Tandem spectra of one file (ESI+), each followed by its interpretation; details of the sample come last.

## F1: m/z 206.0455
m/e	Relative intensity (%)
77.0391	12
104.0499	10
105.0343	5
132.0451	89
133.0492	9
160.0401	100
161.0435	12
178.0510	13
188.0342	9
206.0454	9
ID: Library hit: xanthurenic acid; C10H7NO4; [M+H]+; O=C(O)c1cc(=O)c2cccc(O)c2[nH]1. Class: Organoheterocyclic compounds > Quinolines and derivatives.
Annotated peaks: 206.0454: C10H8NO4+ precursor; 188.0342: C10H6NO3+ (loss of H2O); 178.0510: C9H8NO3+ (loss of CO); 160.0401: C9H6NO2+ (loss of CH2O2); 132.0451: C8H6NO+ (loss of C2H2O3); 105.0343: C7H5O+; 104.0499: C7H6N+; 77.0391: C6H5+ phenyl

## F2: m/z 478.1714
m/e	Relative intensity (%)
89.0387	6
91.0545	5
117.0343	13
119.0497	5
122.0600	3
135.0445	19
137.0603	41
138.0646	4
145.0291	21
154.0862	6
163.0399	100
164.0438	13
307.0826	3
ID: Composition C23H28NO10+; not identified further. Likely class: Organooxygen compounds.
Annotated peaks: 163.0399: C9H7O3+; 154.0862: C8H12NO2+; 145.0291: C9H5O2+; 137.0603: C8H9O2+; 135.0445: C8H7O2+; 119.0497: C8H7O+; 117.0343: C8H5O+; 91.0545: C7H7+; 89.0387: C7H5+

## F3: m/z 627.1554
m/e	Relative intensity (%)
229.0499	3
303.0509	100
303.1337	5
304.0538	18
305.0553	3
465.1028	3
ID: Quercetin 3-O-sophoroside, O=c1c(OC2OC(CO)C(O)C(O)C2OC2OC(CO)C(O)C(O)C2O)c(-c2ccc(O)c(O)c2)oc2cc(O)cc(O)c12 or a close isomer (C27H30O17, [M+H]+). Likely class: Flavonoids.
Annotated peaks: 303.0509: C15H11O7+
Ranked candidates for C27H30O17 [M+H]+: q-Gal-glu, O=c1c(OC2OC(CO)C(O)C(O)C2O)c(-c2ccc(O)c(O)c2)oc2cc(OC3OC(CO)C(O)C(O)C3O)cc(O)c12, p=0.24; Quercetin 3-gentiobioside, O=c1c(OC2OC(COC3OC(CO)C(O)C(O)C3O)C(O)C(O)C2O)c(-c2ccc(O)c(O)c2)oc2cc(O)cc(O)c12, p=0.07; Quercetin 3-O-sophoroside, O=c1c(OC2OC(CO)C(O)C(O)C2OC2OC(CO)C(O)C(O)C2O)c(-c2ccc(O)c(O)c2)oc2cc(O)cc(O)c12, p=0.07; Quercetin-3,4'-O-di-beta-glucoside, O=c1c(OC2OC(CO)C(O)C(O)C2O)c(-c2ccc(OC3OC(CO)C(O)C(O)C3O)c(O)c2)oc2cc(O)cc(O)c12, p=0.04; Quercetin 3-beta-laminaribioside, O=c1c(OC2OC(CO)C(O)C(OC3OC(CO)C(O)C(O)C3O)C2O)c(-c2ccc(O)c(O)c2)oc2cc(O)cc(O)c12, p=0.04; none of these, p=0.54

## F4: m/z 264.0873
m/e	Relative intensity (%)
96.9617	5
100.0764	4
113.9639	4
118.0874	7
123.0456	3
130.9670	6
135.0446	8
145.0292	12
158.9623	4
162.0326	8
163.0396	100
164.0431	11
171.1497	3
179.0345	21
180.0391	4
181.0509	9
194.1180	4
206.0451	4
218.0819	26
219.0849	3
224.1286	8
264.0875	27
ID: Best ion formula, uncertain: C13H14NO5+.
Annotated peaks: 264.0875: C13H14NO5+ precursor; 218.0819: C12H12NO3+ (loss of CH2O2); 181.0509: C9H9O4+ (loss of C4H5NO); 179.0345: C9H7O4+ (loss of C4H7NO); 163.0396: C9H7O3+; 145.0292: C9H5O2+; 135.0446: C8H7O2+

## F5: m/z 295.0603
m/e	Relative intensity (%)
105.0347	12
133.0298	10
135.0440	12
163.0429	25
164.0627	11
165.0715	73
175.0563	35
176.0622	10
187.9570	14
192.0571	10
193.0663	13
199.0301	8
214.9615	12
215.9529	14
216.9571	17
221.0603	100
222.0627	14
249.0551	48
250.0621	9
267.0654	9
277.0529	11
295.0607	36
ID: Composition C17H11O5+; not identified further.
Annotated peaks: 295.0607: C17H11O5+ precursor; 277.0529: C17H9O4+ (loss of H2O); 267.0654: C16H11O4+ (loss of CO); 249.0551: C16H9O3+ (loss of CH2O2); 221.0603: C15H9O2+ (loss of C2H2O3); 193.0663: C14H9O+; 192.0571: C14H8O+•; 165.0715: C13H9+; 164.0627: C13H8+•; 133.0298: C8H5O2+; 105.0347: C7H5O+

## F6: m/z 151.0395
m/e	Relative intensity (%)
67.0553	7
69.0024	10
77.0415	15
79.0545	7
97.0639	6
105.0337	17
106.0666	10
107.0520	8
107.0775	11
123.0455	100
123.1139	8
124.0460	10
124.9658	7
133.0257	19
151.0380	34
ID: Composition C8H7O3+; not identified further.
Annotated peaks: 123.0455: C7H7O2+ (loss of CO); 105.0337: C7H5O+ (loss of CH2O2); 79.0545: C6H7+ (loss of C2O3); 67.0553: C5H7+ (loss of C3O3)

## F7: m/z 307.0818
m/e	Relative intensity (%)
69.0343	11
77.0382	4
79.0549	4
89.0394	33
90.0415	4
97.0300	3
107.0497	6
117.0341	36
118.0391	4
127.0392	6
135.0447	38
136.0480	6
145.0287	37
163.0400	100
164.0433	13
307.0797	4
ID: Composition C15H15O7+; not identified further.
Annotated peaks: 307.0797: C15H15O7+ precursor; 163.0400: C9H7O3+; 145.0287: C9H5O2+; 135.0447: C8H7O2+; 127.0392: C6H7O3+; 117.0341: C8H5O+; 107.0497: C7H7O+; 89.0394: C7H5+; 77.0382: C6H5+; 69.0343: C4H5O+

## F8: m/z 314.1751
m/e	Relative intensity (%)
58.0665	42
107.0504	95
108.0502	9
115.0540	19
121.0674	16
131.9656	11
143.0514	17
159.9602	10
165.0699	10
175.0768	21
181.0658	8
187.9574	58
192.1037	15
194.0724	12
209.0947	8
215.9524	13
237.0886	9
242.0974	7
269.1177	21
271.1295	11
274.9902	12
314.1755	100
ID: Composition C19H24NO3+; not identified further. Likely class: Isoquinolines and derivatives.
Annotated peaks: 314.1755: C19H24NO3+ precursor; 269.1177: C17H17O3+ (loss of C2H7N); 194.0724: C14H10O+•; 192.1037: C11H14NO2+; 181.0658: C13H9O+; 175.0768: C11H11O2+; 165.0699: C13H9+; 115.0540: C9H7+; 107.0504: C7H7O+; 58.0665: C3H8N+

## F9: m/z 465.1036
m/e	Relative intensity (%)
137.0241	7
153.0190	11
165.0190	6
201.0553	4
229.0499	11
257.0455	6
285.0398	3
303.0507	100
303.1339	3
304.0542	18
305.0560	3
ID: Composition C21H21O12+; not identified further. Likely class: Flavonoids.
Annotated peaks: 303.0507: C15H11O7+; 257.0455: C14H9O5+; 229.0499: C13H9O4+; 201.0553: C12H9O3+; 165.0190: C8H5O4+; 153.0190: C7H5O4+; 137.0241: C7H5O3+

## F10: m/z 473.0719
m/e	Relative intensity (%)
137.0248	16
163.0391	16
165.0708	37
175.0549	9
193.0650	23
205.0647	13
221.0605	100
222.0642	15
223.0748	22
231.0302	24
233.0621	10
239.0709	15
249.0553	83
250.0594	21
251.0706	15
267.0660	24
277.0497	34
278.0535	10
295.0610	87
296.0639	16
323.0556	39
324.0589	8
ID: Likely formula C22H16O12 ([M+H]+, ion C22H17O12+).
Annotated peaks: 323.0556: C18H11O6+; 295.0610: C17H11O5+; 277.0497: C17H9O4+; 267.0660: C16H11O4+; 251.0706: C16H11O3+; 249.0553: C16H9O3+; 239.0709: C15H11O3+; 233.0621: C16H9O2+; 231.0302: C12H7O5+; 221.0605: C15H9O2+; 205.0647: C15H9O+; 193.0650: C14H9O+; 165.0708: C13H9+; 163.0391: C9H7O3+; 137.0248: C7H5O3+

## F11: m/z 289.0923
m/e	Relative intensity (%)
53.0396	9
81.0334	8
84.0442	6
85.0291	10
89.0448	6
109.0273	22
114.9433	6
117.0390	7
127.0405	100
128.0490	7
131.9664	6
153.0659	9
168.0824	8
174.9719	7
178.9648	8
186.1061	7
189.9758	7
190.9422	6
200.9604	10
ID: Composition C12H17O8+; not identified further.
Annotated peaks: 127.0405: C6H7O3+; 85.0291: C4H5O2+; 81.0334: C5H5O+; 53.0396: C4H5+

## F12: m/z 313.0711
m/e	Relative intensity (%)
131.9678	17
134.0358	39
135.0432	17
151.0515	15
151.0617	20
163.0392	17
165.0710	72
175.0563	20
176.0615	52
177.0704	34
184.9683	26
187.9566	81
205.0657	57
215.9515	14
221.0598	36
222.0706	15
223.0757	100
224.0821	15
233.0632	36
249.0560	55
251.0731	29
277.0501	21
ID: Composition C17H13O6+; not identified further. Possibly formed in the source.
Annotated peaks: 277.0501: C17H9O4+ (loss of 2 H2O); 251.0731: C16H11O3+ (loss of CH2O3); 249.0560: C16H9O3+ (loss of CH2O2 + H2O); 223.0757: C15H11O2+ (loss of C2H2O4); 221.0598: C15H9O2+ (loss of C2H4O4); 205.0657: C15H9O+; 177.0704: C14H9+; 165.0710: C13H9+; 163.0392: C9H7O3+

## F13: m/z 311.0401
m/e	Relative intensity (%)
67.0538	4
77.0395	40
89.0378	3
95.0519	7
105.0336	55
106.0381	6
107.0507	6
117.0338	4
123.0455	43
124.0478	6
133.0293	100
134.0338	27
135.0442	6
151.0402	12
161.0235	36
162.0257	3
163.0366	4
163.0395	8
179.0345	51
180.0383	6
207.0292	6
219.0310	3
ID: Likely formula C13H10O9 ([M+H]+, ion C13H11O9+).
Annotated peaks: 207.0292: C10H7O5+; 179.0345: C9H7O4+; 163.0395: C9H7O3+; 161.0235: C9H5O3+; 151.0402: C8H7O3+; 135.0442: C8H7O2+; 133.0293: C8H5O2+; 123.0455: C7H7O2+; 107.0507: C7H7O+; 105.0336: C7H5O+; 77.0395: C6H5+; 67.0538: C5H7+
Ranked candidates for C13H10O9 [M+H]+: O=C(C=CC1=CC(=O)C(=O)C=C1)OC(C(=O)O)C(O)C(=O)O, p=0.18; O=C(O)C(O)C(Oc1ccc2ccc(=O)oc2c1O)C(=O)O (in silico), p=0.05; none of these, p=0.77

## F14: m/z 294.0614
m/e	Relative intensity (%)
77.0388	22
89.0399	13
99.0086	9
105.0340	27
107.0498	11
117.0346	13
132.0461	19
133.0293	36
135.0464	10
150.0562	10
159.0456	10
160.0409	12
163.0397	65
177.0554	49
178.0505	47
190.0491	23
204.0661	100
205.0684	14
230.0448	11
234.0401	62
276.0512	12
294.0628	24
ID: Composition C13H12NO7+; not identified further. Likely class: Carboxylic acids and derivatives.
Annotated peaks: 294.0628: C13H12NO7+ precursor; 276.0512: C13H10NO6+ (loss of H2O); 234.0401: C11H8NO5+ (loss of C2H4O2); 230.0448: C12H8NO4+ (loss of CH2O2 + H2O); 204.0661: C11H10NO3+ (loss of C2H2O4); 178.0505: C9H8NO3+; 177.0554: C10H9O3+; 163.0397: C9H7O3+; 160.0409: C9H6NO2+; 159.0456: C10H7O2+; 150.0562: C8H8NO2+; 133.0293: C8H5O2+; 132.0461: C8H6NO+; 117.0346: C8H5O+; 107.0498: C7H7O+; 105.0340: C7H5O+; 99.0086: C4H3O3+; 89.0399: C7H5+; 77.0388: C6H5+

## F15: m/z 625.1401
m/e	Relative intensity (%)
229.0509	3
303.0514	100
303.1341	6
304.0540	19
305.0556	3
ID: Composition C27H29O17+; not identified further. Likely class: Flavonoids.
Annotated peaks: 303.0514: C15H11O7+

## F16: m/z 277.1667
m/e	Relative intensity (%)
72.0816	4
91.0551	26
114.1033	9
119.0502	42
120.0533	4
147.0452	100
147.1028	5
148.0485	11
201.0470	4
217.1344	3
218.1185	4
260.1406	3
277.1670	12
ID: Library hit: Coumaroyl agmatine; C14H20N4O2; [M+H]+; N=C(N)NCCCCNC(=O)C=Cc1ccc(O)cc1. Regioisomers cannot be ruled out by MS2. Compound class: Phenylpropanoids and polyketides / Cinnamic acids and derivatives.
Annotated peaks: 277.1670: C14H21N4O2+ precursor; 260.1406: C14H18N3O2+ (loss of NH3); 218.1185: C13H16NO2+ (*CCCCNC(=O)C=Cc1ccc(O)cc1); 217.1344: C13H17N2O+ (loss of CH4N2O); 147.0452: C9H7O2+ coumaroyl acylium; 119.0502: C8H7O+ (*C=Cc1ccc(O)cc1); 114.1033: C5H12N3+ (*CCCCNC(=N)N); 91.0551: C7H7+ benzyl/tropylium; 72.0816: C4H10N+

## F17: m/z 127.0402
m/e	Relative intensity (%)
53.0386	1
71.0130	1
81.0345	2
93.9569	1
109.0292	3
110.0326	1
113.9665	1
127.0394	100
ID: Composition C6H7O3+; not identified further. Possibly formed in the source.
Annotated peaks: 127.0394: C6H7O3+ precursor; 109.0292: C6H5O2+ (loss of H2O); 81.0345: C5H5O+ (loss of CH2O2); 71.0130: C3H3O2+ (loss of C3H4O); 53.0386: C4H5+ (loss of C2H2O3)

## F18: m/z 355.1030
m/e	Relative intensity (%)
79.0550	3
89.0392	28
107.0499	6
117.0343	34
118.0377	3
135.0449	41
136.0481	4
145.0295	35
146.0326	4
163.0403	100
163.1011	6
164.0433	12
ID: Composition C16H19O9+; not identified further. Likely class: Cinnamic acids and derivatives.
Annotated peaks: 163.0403: C9H7O3+; 145.0295: C9H5O2+; 135.0449: C8H7O2+; 117.0343: C8H5O+; 107.0499: C7H7O+; 89.0392: C7H5+

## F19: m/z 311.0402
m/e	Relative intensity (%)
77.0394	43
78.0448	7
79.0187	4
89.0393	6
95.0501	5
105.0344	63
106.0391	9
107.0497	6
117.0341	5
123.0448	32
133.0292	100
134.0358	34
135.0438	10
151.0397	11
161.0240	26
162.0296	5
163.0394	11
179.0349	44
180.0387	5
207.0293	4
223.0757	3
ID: Likely formula C13H10O9 ([M+H]+, ion C13H11O9+).
Annotated peaks: 179.0349: C9H7O4+; 163.0394: C9H7O3+; 161.0240: C9H5O3+; 151.0397: C8H7O3+; 135.0438: C8H7O2+; 134.0358: C8H6O2+•; 133.0292: C8H5O2+; 123.0448: C7H7O2+; 117.0341: C8H5O+; 107.0497: C7H7O+; 105.0344: C7H5O+; 95.0501: C6H7O+; 89.0393: C7H5+; 79.0187: C5H3O+; 77.0394: C6H5+
Ranked candidates for C13H10O9 [M+H]+: O=C(C=CC1=CC(=O)C(=O)C=C1)OC(C(=O)O)C(O)C(=O)O, p=0.18; O=C(O)C(O)C(Oc1ccc2ccc(=O)oc2c1O)C(=O)O (in silico), p=0.05; none of these, p=0.77

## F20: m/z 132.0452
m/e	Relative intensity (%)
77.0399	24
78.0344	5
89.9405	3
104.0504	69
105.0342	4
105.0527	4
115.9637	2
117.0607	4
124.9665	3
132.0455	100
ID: Composition C8H6NO+; not identified further.
Annotated peaks: 132.0455: C8H6NO+ precursor; 105.0342: C7H5O+ (loss of HCN); 104.0504: C7H6N+ (loss of CO); 78.0344: C5H4N+ (loss of C3H2O); 77.0399: C6H5+ (loss of C2HNO)
Ranked candidates for C8H5NO [M+H]+: 4-cyanobenzaldehyde, N#Cc1ccc(C=O)cc1, p=0.09; indol-5-one, O=C1C=CC2=NC=CC2=C1, p=0.04; 3-methylidene-6-oxocyclohexa-1,4-diene-1-carbonitrile, C=C1C=CC(=O)C(C#N)=C1, p=0.03; none of these, p=0.84

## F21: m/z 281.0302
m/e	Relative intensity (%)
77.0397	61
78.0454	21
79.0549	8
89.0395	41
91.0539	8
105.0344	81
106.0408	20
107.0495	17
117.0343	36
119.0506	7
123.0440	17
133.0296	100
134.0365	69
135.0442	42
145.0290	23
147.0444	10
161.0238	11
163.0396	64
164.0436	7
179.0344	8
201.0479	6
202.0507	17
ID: Likely formula C12H8O8 ([M+H]+, ion C12H9O8+).
Annotated peaks: 179.0344: C9H7O4+; 163.0396: C9H7O3+; 161.0238: C9H5O3+; 147.0444: C9H7O2+; 145.0290: C9H5O2+; 135.0442: C8H7O2+; 134.0365: C8H6O2+•; 133.0296: C8H5O2+; 119.0506: C8H7O+; 117.0343: C8H5O+; 106.0408: C7H6O+•; 105.0344: C7H5O+; 89.0395: C7H5+; 77.0397: C6H5+

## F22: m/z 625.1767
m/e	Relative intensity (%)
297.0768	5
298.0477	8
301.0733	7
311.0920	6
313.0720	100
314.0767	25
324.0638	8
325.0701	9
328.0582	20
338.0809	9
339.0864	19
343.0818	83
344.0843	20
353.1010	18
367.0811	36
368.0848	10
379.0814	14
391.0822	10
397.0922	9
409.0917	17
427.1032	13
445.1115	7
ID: Composition C28H33O16+; not identified further. Likely class: Flavonoids.
Annotated peaks: 427.1032: C22H19O9+; 397.0922: C21H17O8+; 367.0811: C20H15O7+; 343.0818: C18H15O7+; 339.0864: C19H15O6+; 328.0582: C17H12O7+•; 313.0720: C17H13O6+; 311.0920: C18H15O5+; 301.0733: C16H13O6+; 297.0768: C17H13O5+

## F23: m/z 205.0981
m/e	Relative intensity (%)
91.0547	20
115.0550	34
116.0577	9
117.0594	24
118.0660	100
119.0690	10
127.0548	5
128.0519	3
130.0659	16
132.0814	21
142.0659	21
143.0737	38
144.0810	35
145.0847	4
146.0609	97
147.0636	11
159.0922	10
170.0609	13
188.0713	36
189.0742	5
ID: [M+H]+, C11H12N2O2, NC(Cc1c[nH]c2ccccc12)C(=O)O, Tryptophan [level 2]. Belongs to Organoheterocyclic compounds > Indoles and derivatives.
Annotated peaks: 188.0713: C11H10NO2+ (loss of NH3); 170.0609: C11H8NO+ (loss of H2O + NH3); 159.0922: C10H11N2+ tryptophan immonium; 146.0609: C9H8NO+ (loss of C2H5NO); 144.0810: C10H10N+ (loss of CH3NO2); 143.0737: C10H9N+•; 142.0659: C10H8N+ (loss of CH5NO2); 132.0814: C9H10N+ (*Cc1c[nH]c2ccccc12); 130.0659: C9H8N+ indolylmethyl (quinolinium); 127.0548: C10H7+ (loss of CH6N2O2); 118.0660: C8H8N+ (*c1c[nH]c2ccccc12); 115.0550: C9H7+ (loss of C2H6N2O2); 91.0547: C7H7+

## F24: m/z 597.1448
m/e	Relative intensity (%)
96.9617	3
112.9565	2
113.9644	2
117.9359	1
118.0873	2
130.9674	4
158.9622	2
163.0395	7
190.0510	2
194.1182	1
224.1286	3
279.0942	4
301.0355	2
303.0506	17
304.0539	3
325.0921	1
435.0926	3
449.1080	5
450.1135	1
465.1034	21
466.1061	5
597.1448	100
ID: Composition C26H29O16+; not identified further. Likely class: Flavonoids.
Annotated peaks: 597.1448: C26H29O16+ precursor; 465.1034: C21H21O12+; 449.1080: C21H21O11+; 435.0926: C20H19O11+; 325.0921: C15H17O8+; 303.0506: C15H11O7+; 301.0355: C15H9O7+; 163.0395: C9H7O3+

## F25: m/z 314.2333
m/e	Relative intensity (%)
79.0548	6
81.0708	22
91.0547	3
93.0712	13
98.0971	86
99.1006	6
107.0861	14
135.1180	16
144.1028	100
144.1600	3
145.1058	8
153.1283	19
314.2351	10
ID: Level 3: related to the [M+H]+ ion of 3-hydroxydecanoyl leucine, CCCCCCCC(O)CC(=O)NC(CC(C)C)C(=O)O, with +C (+12.0000 Da). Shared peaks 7, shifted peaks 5. Likely C17H31NO4, observed as [M+H]+. Treat the relationship as a lead only.
Annotated peaks: 314.2351: C17H32NO4+ precursor; 153.1283: C10H17O+; 144.1028: C7H14NO2+; 135.1180: C10H15+; 107.0861: C8H11+; 98.0971: C6H12N+; 93.0712: C7H9+; 91.0547: C7H7+; 81.0708: C6H9+; 79.0548: C6H7+
